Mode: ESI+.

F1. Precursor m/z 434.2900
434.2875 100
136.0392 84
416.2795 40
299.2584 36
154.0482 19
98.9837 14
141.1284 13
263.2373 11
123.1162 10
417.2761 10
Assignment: The ion is C25H40NO5+. Class: Benzene and substituted derivatives. Estimated probability 0.99. RT = 6.6 min.
Assigned peaks: 434.2875 = C25H40NO5+ (precursor); 416.2795 = C25H38NO4+ (loss of H2O); 299.2584 = C18H35O3+; 263.2373 = C18H31O+; 136.0392 = C7H6NO2+; 123.1162 = C9H15+

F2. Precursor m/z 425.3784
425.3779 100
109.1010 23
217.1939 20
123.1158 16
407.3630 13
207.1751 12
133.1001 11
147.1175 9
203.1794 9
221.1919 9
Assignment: The ion is C30H49O+. Estimated probability 1.00. RT = 5.8 min.
Assigned peaks: 425.3779 = C30H49O+ (precursor); 217.1939 = C16H25+; 203.1794 = C15H23+; 133.1001 = C10H13+; 123.1158 = C9H15+; 109.1010 = C8H13+

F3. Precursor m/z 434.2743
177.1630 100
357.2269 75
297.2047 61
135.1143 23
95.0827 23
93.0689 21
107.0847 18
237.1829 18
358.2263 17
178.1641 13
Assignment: Ion C21H40NO8+, likely [M+NH4]+ of C21H36O8; structure open. Estimated probability 0.97. RT = 5.8 min.
Assigned peaks: 357.2269 = C19H33O6+ (loss of C2H7NO2); 297.2047 = C17H29O4+; 237.1829 = C15H25O2+; 177.1630 = C13H21+; 107.0847 = C8H11+; 93.0689 = C7H9+
Structure candidates for C21H36O8 [M+NH4]+, most likely first: 0.07 [7-acetyloxy-4,4-bis(3-acetyloxypropyl)heptyl] acetate, CC(=O)OCCCC(CCCOC(C)=O)(CCCOC(C)=O)CCCOC(C)=O; 0.05 [(2S,3S,4R)-2,3,4-triacetyloxytridecyl] acetate, CCCCCCCCCC(OC(C)=O)C(OC(C)=O)C(COC(C)=O)OC(C)=O; 0.88 none of these

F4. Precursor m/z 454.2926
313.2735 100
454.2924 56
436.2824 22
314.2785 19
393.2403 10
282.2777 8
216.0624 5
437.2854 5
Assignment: Fragments are those of a lysophosphatidylethanolamine. Mass fits LPE 16:0, C21H44NO7P, as [M+H]+. RT = 5.9 min.
Assigned peaks: 454.2924 = C21H45NO7P+ (precursor); 436.2824 = C21H43NO6P+ (loss of H2O); 393.2403 = C19H38O6P+ (loss of C2H7NO); 313.2735 = C19H37O3+; 282.2777 = C18H36NO+; 216.0624 = C5H15NO6P+

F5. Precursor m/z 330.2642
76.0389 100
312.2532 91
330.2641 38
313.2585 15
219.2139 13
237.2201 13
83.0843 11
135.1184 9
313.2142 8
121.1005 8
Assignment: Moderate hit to 3-hydroxyhexadecanoyl glycine, CCCCCCCCCCCCCC(O)CC(=O)NCC(=O)O; C18H35NO4 as [M+H]+. The formula is firmer than the structure. Chain isomers are possible. RT = 6.1 min.
Assigned peaks: 330.2641 = C18H36NO4+ (precursor); 312.2532 = C18H34NO3+ (loss of H2O); 237.2201 = C16H29O+ (loss of C2H7NO3); 121.1005 = C9H13+; 83.0843 = C6H11+; 76.0389 = C2H6NO2+

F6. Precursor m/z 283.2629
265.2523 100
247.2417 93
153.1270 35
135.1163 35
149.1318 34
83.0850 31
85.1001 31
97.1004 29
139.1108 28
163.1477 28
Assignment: The ion is C18H35O2+. Estimated probability 1.00. RT = 6.5 min.
Assigned peaks: 265.2523 = C18H33O+ (loss of H2O); 247.2417 = C18H31+ (loss of 2 H2O); 153.1270 = C10H17O+; 149.1318 = C11H17+; 139.1108 = C9H15O+; 135.1163 = C10H15+; 97.1004 = C7H13+; 85.1001 = C6H13+; 83.0850 = C6H11+

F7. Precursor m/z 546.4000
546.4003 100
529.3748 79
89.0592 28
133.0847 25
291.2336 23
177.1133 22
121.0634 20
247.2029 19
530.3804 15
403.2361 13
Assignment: The ion is C29H56NO8+. Estimated probability 0.97. RT = 6.5 min.
Assigned peaks: 546.4003 = C29H56NO8+ (precursor); 529.3748 = C29H53O8+ (loss of NH3); 121.0634 = C8H9O+

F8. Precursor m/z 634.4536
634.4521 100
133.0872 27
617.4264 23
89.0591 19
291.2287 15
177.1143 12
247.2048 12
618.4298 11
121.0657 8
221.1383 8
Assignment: The ion is C33H64NO10+. Estimated probability 1.00. RT = 6.5 min.
Assigned peaks: 634.4521 = C33H64NO10+ (precursor); 617.4264 = C33H61O10+ (loss of NH3); 247.2048 = C17H27O+; 221.1383 = C10H21O5+; 89.0591 = C4H9O2+

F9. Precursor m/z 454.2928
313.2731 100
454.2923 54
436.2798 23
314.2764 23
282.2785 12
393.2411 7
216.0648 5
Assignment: [M+H]+ of LPE 16:0, C21H44NO7P (rule-based lipid annotation). RT = 5.9 min.
Assigned peaks: 454.2923 = C21H45NO7P+ (precursor); 436.2798 = C21H43NO6P+ (loss of H2O); 393.2411 = C19H38O6P+ (loss of C2H7NO); 313.2731 = C19H37O3+; 282.2785 = C18H36NO+

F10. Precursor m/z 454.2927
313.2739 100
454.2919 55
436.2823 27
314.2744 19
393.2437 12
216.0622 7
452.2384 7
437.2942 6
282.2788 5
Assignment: Lipid: LPE 16:0 (C21H44NO7P, [M+H]+). RT = 5.8 min.
Assigned peaks: 454.2919 = C21H45NO7P+ (precursor); 436.2823 = C21H43NO6P+ (loss of H2O); 313.2739 = C19H37O3+; 282.2788 = C18H36NO+; 216.0622 = C5H15NO6P+

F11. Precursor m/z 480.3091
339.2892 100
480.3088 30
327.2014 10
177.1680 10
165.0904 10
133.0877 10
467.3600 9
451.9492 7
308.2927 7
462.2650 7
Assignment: Lipid: LPE 18:1 (C23H46NO7P, [M+H]+). RT = 6.0 min.
Assigned peaks: 480.3088 = C23H47NO7P+ (precursor); 339.2892 = C21H39O3+; 308.2927 = C20H38NO+; 165.0904 = C10H13O2+

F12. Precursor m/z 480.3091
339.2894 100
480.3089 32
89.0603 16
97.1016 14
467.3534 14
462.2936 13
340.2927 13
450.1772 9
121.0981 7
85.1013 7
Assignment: Fragments are those of a lysophosphatidylethanolamine. Mass fits LPE 18:1, C23H46NO7P, as [M+H]+. The chain is known only by its carbons and double bonds. RT = 6.0 min.
Assigned peaks: 480.3089 = C23H47NO7P+ (precursor); 462.2936 = C23H45NO6P+ (loss of H2O); 339.2894 = C21H39O3+; 97.1016 = C7H13+; 89.0603 = C4H9O2+; 85.1013 = C6H13+

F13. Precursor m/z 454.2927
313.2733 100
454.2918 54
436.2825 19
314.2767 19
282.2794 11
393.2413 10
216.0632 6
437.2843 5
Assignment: Lipid: LPE 16:0 (C21H44NO7P, [M+H]+). RT = 5.9 min.
Assigned peaks: 454.2918 = C21H45NO7P+ (precursor); 436.2825 = C21H43NO6P+ (loss of H2O); 313.2733 = C19H37O3+; 282.2794 = C18H36NO+; 216.0632 = C5H15NO6P+

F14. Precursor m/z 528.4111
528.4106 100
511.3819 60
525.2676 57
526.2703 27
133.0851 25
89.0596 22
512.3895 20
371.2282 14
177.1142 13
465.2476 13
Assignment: The ion is C26H58NO9+. Estimated probability 1.00. RT = 6.0 min.
Assigned peaks: 528.4106 = C26H58NO9+ (precursor); 511.3819 = C26H55O9+ (loss of NH3); 371.2282 = C16H35O9+; 133.0851 = C6H13O3+; 89.0596 = C4H9O2+

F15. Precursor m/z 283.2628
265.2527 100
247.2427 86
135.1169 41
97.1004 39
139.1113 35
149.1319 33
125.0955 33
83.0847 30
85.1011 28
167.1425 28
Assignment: The ion is C18H35O2+. Estimated probability 1.00. RT = 6.5 min.
Assigned peaks: 265.2527 = C18H33O+ (loss of H2O); 167.1425 = C11H19O+; 149.1319 = C11H17+; 139.1113 = C9H15O+; 135.1169 = C10H15+; 125.0955 = C8H13O+; 97.1004 = C7H13+; 85.1011 = C6H13+; 83.0847 = C6H11+

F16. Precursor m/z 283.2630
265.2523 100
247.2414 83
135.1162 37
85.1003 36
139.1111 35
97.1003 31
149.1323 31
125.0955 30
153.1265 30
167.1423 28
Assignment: The ion is C18H35O2+. Estimated probability 1.00. RT = 6.5 min.
Assigned peaks: 265.2523 = C18H33O+ (loss of H2O); 247.2414 = C18H31+ (loss of 2 H2O); 167.1423 = C11H19O+; 153.1265 = C10H17O+; 149.1323 = C11H17+; 139.1111 = C9H15O+; 135.1162 = C10H15+; 125.0955 = C8H13O+; 97.1003 = C7H13+; 85.1003 = C6H13+

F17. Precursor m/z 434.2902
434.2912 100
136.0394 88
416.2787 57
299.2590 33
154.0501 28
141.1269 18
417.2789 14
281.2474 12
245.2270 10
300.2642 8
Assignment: The ion is C25H40NO5+. Estimated probability 0.99. RT = 6.7 min.
Assigned peaks: 434.2912 = C25H40NO5+ (precursor); 416.2787 = C25H38NO4+ (loss of H2O); 299.2590 = C21H33N+•; 281.2474 = C18H33O2+; 245.2270 = C18H29+; 154.0501 = C7H8NO3+; 141.1269 = C9H17O+; 136.0394 = C7H6NO2+

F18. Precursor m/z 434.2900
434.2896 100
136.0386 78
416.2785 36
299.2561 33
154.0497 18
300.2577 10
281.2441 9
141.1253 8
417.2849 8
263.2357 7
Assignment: Ion C25H40NO5+, likely [M+H]+ of C25H39NO5; structure open. Class: Benzene and substituted derivatives. Estimated probability 0.95. RT = 6.6 min.
Assigned peaks: 434.2896 = C25H40NO5+ (precursor); 417.2849 = C25H39NO4+•; 416.2785 = C25H38NO4+ (loss of H2O); 299.2561 = C18H35O3+; 263.2357 = C18H31O+; 154.0497 = C7H8NO3+; 136.0386 = C7H6NO2+

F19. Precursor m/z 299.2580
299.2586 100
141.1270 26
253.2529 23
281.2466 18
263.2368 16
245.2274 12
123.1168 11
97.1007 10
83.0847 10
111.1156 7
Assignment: The ion is C18H35O3+. Estimated probability 1.00. RT = 6.7 min.
Assigned peaks: 299.2586 = C18H35O3+ (precursor); 281.2466 = C18H33O2+ (loss of H2O); 263.2368 = C18H31O+ (loss of 2 H2O); 253.2529 = C17H33O+ (loss of CH2O2); 141.1270 = C9H17O+; 123.1168 = C9H15+; 111.1156 = C8H15+; 97.1007 = C7H13+; 83.0847 = C6H11+

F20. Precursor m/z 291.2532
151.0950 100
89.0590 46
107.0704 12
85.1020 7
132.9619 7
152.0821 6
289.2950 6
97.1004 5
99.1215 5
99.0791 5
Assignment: Ion C16H35O4+, likely [M+H]+ of C16H34O4; structure open. Estimated probability 0.90. RT = 5.9 min.
Assigned peaks: 151.0950 = C6H15O4+; 107.0704 = C4H11O3+; 99.0791 = C6H11O+; 97.1004 = C7H13+
Structure candidates for C16H34O4 [M+H]+, most likely first: 0.30 2-[2-(2-decoxyethoxy)ethoxy]ethanol, CCCCCCCCCCOCCOCCOCCO; 0.16 2-[2-[2-(8-methylnonoxy)ethoxy]ethoxy]ethanol, CC(C)CCCCCCCOCCOCCOCCO; 0.06 2-[2-[2-(7-methylnonoxy)ethoxy]ethoxy]ethanol, CCC(C)CCCCCCOCCOCCOCCO; 0.06 2-[2-[2-(3-methylnonoxy)ethoxy]ethoxy]ethanol, CCCCCCC(C)CCOCCOCCOCCO; 0.42 none of these

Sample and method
Sample origin: Homo sapiens
Instrument: maXis impact HD
Method: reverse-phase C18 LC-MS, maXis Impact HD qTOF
Material: stool (fecal swab)
Extract: 90% ethanol-water
Dataset: American Gut Phase 1 - Metabolomics
Repository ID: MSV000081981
